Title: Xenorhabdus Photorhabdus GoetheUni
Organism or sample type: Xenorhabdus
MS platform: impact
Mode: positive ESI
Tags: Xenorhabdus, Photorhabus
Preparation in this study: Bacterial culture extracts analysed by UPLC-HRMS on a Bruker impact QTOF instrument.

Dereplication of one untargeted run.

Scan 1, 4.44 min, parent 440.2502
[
110.070 (12) = C5H8N3+
116.069 (8) = C5H10NO2+
120.079 (6) = C8H10N+
129.100 (8) = C6H13N2O+
130.048 (8) = C5H8NO3+
147.075 (28) = C5H11N2O3+
169.133 (18) = C9H17N2O+
227.103 (9) = C15H15O2+
244.129 (100)
245.132 (13)
]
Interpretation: C20H34N5O6+; most likely C20H33N5O6 as [M+H]+. No structure assigned.
Possible structures for C20H33N5O6 [M+H]+ (probability): CC(C)C(NC(=O)C1CCCN1)C(=O)N1CCCC1C(=O)NC(CCC(N)=O)C(=O)O (in silico), p=24%; none of these, p=76%

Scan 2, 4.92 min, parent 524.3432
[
116.069 (28) = C5H10NO2+
169.133 (85) = C9H17N2O+
185.164 (23) = C10H21N2O+
197.128 (100) = C10H17N2O2+
198.132 (11)
213.159 (24)
310.213 (27) = C16H28N3O3+
312.192 (54) = C15H26N3O4+
313.195 (10)
409.281 (17)
]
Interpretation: C26H46N5O6+; most likely C26H45N5O6 as [M+H]+. No structure assigned. Class: Polypeptides.
Possible structures for C26H45N5O6 [M+H]+ (probability): CC(C)CC(NC(=O)C(N)C(C)C)C(=O)N1CCCC1C(=O)NC(C(=O)N1CCCC1C(=O)O)C(C)C, p=45%; CCC(C)C(NC(=O)C(N)C(C)C)C(=O)N1CCCC1C(=O)NC(C(=O)N1CCCC1C(=O)O)C(C)C (in silico), p=5%; none of these, p=50%

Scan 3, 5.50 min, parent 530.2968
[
120.079 (6) = C8H10N+
127.085 (19) = C6H11N2O+
155.080 (34) = C7H11N2O2+
229.154 (100)
230.158 (11)
284.139 (4)
302.150 (9) = C16H20N3O3+
376.224 (6)
399.203 (3)
530.297 (12) = C27H40N5O6+ (precursor)
]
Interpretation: C27H40N5O6+; most likely C27H39N5O6 as [M+H]+. No structure assigned. Class: Polypeptides.
Possible structures for C27H39N5O6 [M+H]+ (probability): CCC(C)C(NC(=O)C1CCCN1C(=O)C(Cc1ccccc1)NC(=O)C1CCCN1C(=O)CN)C(=O)O, p=49%; CC(C)CC(NC(=O)C1CCCN1C(=O)C(Cc1ccccc1)NC(=O)C1CCCN1C(=O)CN)C(=O)O, p=21%; none of these, p=30%

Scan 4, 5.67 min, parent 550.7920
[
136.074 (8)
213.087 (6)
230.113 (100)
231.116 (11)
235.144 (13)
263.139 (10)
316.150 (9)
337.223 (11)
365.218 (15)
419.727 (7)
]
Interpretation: No annotation.

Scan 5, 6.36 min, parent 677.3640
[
116.069 (49) = C5H10NO2+
155.080 (72) = C7H11N2O2+
183.149 (82) = C10H19N2O+
211.144 (65)
215.139 (41)
229.153 (92) = C11H21N2O3+
230.114 (43)
244.128 (39) = C10H18N3O4+
376.222 (100)
377.225 (40)
]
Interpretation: C36H49N6O7+; most likely C36H48N6O7 as [M+H]+. No structure assigned. Class: Polypeptides.
Possible structures for C36H48N6O7 [M+H]+ (probability): CC(C)CC(NC(=O)C1CCCN1C(=O)C(Cc1ccccc1)NC(=O)C1CCCN1C(=O)CN)C(=O)NC(Cc1ccccc1)C(=O)O (in silico), p=7%; CCC(C)C(NC(=O)C1CCCN1C(=O)C(Cc1ccccc1)NC(=O)C1CCCN1C(=O)CN)C(=O)NC(Cc1ccccc1)C(=O)O (in silico), p=4%; none of these, p=89%

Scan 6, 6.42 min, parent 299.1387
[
95.086 (3)
116.068 (3)
117.088 (3)
129.099 (3)
153.064 (4) = C7H9N2O2+
166.074 (5)
181.097 (100) = C9H13N2O2+
182.101 (13)
281.129 (18) = C17H17N2O2+
282.131 (3)
]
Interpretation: C17H19N2O3+; most likely C17H18N2O3 as [M+H]+. No structure assigned.

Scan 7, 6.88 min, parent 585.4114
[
185.164 (22) = C10H21N2O+
197.163 (5) = C11H21N2O+
213.159 (56) = C11H21N2O2+
214.163 (6)
230.112 (5) = C9H16N3O4+
274.193 (11)
312.228 (51)
313.231 (13)
425.312 (100)
426.317 (30)
]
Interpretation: C32H53N6O4+; most likely C32H52N6O4 as [M+H]+. No structure assigned. Class: Carboxylic acids and derivatives.
Possible structures for C32H52N6O4 [M+H]+ (probability): Rhabdopeptide 7, CNC(C(=O)NC(C(=O)NC(C(=O)N(C)C(C(=O)NCCc1c[nH]c2ccccc12)C(C)C)C(C)C)C(C)C)C(C)C, p=13%; none of these, p=87%

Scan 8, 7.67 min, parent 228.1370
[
95.084 (26) = C7H11+
103.053 (11) = C8H7+
104.048 (9) = C7H6N+
117.055 (14)
130.064 (100) = C9H8N+
132.043 (21) = C8H6NO+
143.071 (22)
144.081 (24) = C10H10N+
158.058 (20) = C10H8NO+
180.080 (11) = C13H10N+
]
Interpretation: Ion formula probably C15H18NO+.

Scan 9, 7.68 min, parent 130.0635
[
95.048 (6)
102.045 (5)
103.052 (44) = C8H7+
104.056 (5)
105.043 (9)
106.047 (1)
128.048 (7)
130.064 (100) = C9H8N+ (precursor)
]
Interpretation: The ion is C9H8N+.

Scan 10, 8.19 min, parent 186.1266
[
103.052 (20) = C8H7+
106.064 (13) = C7H8N+
115.052 (8) = C9H7+
130.064 (100) = C9H8N+
131.069 (16)
144.080 (18) = C10H10N+
156.081 (11) = C11H10N+
157.088 (9)
170.096 (16) = C12H12N+
186.127 (13) = C13H16N+ (precursor)
]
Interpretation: C13H16N+; most likely C13H15N as [M+H]+. No structure assigned.

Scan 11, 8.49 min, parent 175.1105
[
105.068 (47) = C8H9+
115.052 (60) = C9H7+
117.068 (30) = C9H9+
128.061 (37)
129.068 (51) = C10H9+
131.085 (28) = C10H11+
133.063 (29) = C9H9O+
141.068 (52) = C11H9+
142.076 (100)
143.079 (27)
]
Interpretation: The ion is C12H15O+.

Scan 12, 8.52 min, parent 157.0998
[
115.052 (44) = C9H7+
116.056 (6)
117.067 (4) = C9H9+
128.061 (39)
129.067 (21) = C10H9+
141.069 (100) = C11H9+
142.076 (66)
143.079 (10)
155.059 (4)
157.100 (5) = C12H13+ (precursor)
]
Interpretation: The ion is C12H13+.

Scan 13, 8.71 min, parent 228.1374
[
95.084 (62) = C7H11+
104.048 (33) = C7H6N+
115.053 (6) = C9H7+
130.064 (49) = C9H8N+
132.043 (100) = C8H6NO+
133.046 (11)
143.071 (6)
144.079 (17) = C10H10N+
146.059 (7) = C9H8NO+
158.060 (10) = C10H8NO+
]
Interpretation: The ion is C15H18NO+.

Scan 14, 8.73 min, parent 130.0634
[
95.047 (12)
96.051 (1)
101.037 (2)
102.045 (10)
103.052 (62) = C8H7+
104.048 (15) = C7H6N+
105.043 (21)
128.048 (10)
130.064 (100) = C9H8N+ (precursor)
]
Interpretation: The ion is C9H8N+. May be an in-source fragment of 13.

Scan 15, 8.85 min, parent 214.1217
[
104.048 (19) = C7H6N+
128.048 (4)
130.064 (23) = C9H8N+
132.043 (100) = C8H6NO+
133.047 (7)
143.072 (4)
144.079 (7) = C10H10N+
146.059 (7) = C9H8NO+
158.060 (10) = C10H8NO+
186.128 (4) = C13H16N+
]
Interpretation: The ion is C14H16NO+.

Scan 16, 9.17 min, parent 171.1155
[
115.053 (36) = C9H7+
127.053 (6) = C10H7+
128.061 (100)
129.067 (37) = C10H9+
141.068 (69) = C11H9+
142.076 (38)
143.084 (30) = C11H11+
155.059 (18)
155.084 (5) = C12H11+
156.093 (6)
]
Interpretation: The ion is C13H15+.

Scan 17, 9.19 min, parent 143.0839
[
102.046 (5)
112.084 (8)
115.053 (35) = C9H7+
116.061 (9)
117.067 (13) = C9H9+
127.054 (17) = C10H7+
128.060 (100)
129.065 (13)
130.076 (10)
141.071 (6)
]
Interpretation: The ion is C11H11+. May be an in-source fragment.

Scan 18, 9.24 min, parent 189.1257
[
105.068 (100) = C8H9+
115.053 (69) = C9H7+
128.060 (83)
128.938 (35)
129.068 (62) = C10H9+
133.064 (92) = C9H9O+
135.041 (30)
142.077 (40)
147.080 (33) = C10H11O+
155.060 (32)
]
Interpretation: The ion is C13H17O+.

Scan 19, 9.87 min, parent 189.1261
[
105.068 (100) = C8H9+
107.048 (32) = C7H7O+
117.068 (20) = C9H9+
118.940 (23)
128.060 (62)
129.066 (38)
130.064 (48)
133.063 (78) = C9H9O+
141.069 (38) = C11H9+
143.085 (45) = C11H11+
]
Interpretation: The ion is C13H17O+.

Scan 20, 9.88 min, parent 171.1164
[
115.051 (33) = C9H7+
128.060 (100)
129.067 (38) = C10H9+
135.013 (11)
141.069 (84) = C11H9+
142.077 (51)
143.084 (24) = C11H11+
155.060 (11)
156.090 (11)
169.075 (14)
]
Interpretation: The ion is C13H15+.

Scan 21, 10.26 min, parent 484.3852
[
133.085 (100) = C6H13O3+
177.113 (35)
185.191 (25)
221.136 (10) = C10H21O5+
229.215 (36) = C14H29O2+
266.210 (11) = C16H28NO2+
327.201 (23) = C14H31O8+
440.343 (11)
467.357 (55) = C24H51O8+
484.381 (15) = C24H54NO8+ (precursor)
]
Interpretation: The ion is C24H54NO8+. Class: Organooxygen compounds.

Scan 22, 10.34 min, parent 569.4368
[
113.069 (23) = C5H9N2O+
158.092 (32)
186.123 (28)
212.103 (27)
229.129 (78)
246.155 (26)
296.294 (30) = C19H38NO+
324.289 (100) = C20H38NO2+
325.292 (22)
395.327 (26)
]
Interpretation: C29H57N6O5+; most likely C29H56N6O5 as [M+H]+. No structure assigned.

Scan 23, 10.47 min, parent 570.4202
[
115.084 (7) = C5H11N2O+
159.077 (51)
176.103 (42)
204.134 (6)
230.113 (100)
231.114 (10)
247.140 (45)
296.294 (14) = C19H38NO+
324.288 (32) = C20H38NO2+
325.292 (8)
]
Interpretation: C29H56N5O6+; most likely C29H55N5O6 as [M+H]+. No structure assigned.

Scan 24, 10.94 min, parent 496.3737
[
153.126 (61) = C10H17O+
154.158 (40) = C10H20N+
231.171 (38)
238.216 (100) = C15H28NO+
253.227 (36) = C15H29N2O+
256.225 (51) = C15H30NO2+
266.212 (36) = C16H28NO2+
284.221 (60) = C16H30NO3+
355.295 (35)
468.380 (93) = C26H50N3O4+
]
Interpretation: [M+H]+ of Xefoampeptide B (C27H49N3O5); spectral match. CCCCCCCC1CC(=O)NC(CC(C)C)C(=O)NC(CC(C)C)C(=O)NC(C(C)C)C(=O)O1 No standard was run, so an isomer is possible. Class: Peptidomimetics.

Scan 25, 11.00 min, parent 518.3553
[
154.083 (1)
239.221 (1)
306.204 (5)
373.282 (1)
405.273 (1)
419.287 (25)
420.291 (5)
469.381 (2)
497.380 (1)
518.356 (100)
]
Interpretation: C27H49N3NaO5+; most likely C27H49N3O5 as [M+Na]+. No structure assigned. Class: Carboxylic acids and derivatives.

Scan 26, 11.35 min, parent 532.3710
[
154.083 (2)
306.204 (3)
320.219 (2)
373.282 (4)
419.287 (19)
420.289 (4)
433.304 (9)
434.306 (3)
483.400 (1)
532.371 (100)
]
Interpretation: C28H51N3NaO5+; most likely C28H51N3O5 as [M+Na]+. No structure assigned.

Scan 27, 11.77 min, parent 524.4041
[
154.158 (62) = C10H20N+
245.185 (52)
252.232 (100) = C16H30NO+
267.243 (44) = C16H31N2O+
270.242 (50) = C16H32NO2+
280.227 (50) = C17H30NO2+
298.237 (58) = C17H32NO3+
383.326 (42)
411.321 (43)
496.409 (98) = C28H54N3O4+
]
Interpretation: Level 2: Xefoampeptide E | C29H53N3O5 | [M+H]+ | CCCCCCCCC1CC(=O)NC(CC(C)C)C(=O)NC(CC(C)C)C(=O)NC(CC(C)C)C(=O)O1 No standard was run, so an isomer is possible. Belongs to Organic acids and derivatives / Peptidomimetics.

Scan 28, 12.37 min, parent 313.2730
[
95.084 (43) = C7H11+
97.099 (100) = C7H13+
103.074 (9) = C5H11O2+
111.117 (21) = C8H15+
113.132 (11) = C8H17+
123.116 (13) = C9H15+
125.130 (11) = C9H17+
257.251 (9)
270.276 (10)
313.273 (56) = C19H37O3+ (precursor)
]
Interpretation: The ion is C19H37O3+.

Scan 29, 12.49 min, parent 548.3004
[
111.042 (3)
119.084 (100) = C9H11+
120.087 (10)
133.063 (12) = C9H9O+
135.080 (3)
263.127 (16)
397.200 (3)
531.272 (7) = C22H39N6O9+
]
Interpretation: The ion is best explained as C22H42N7O9+.
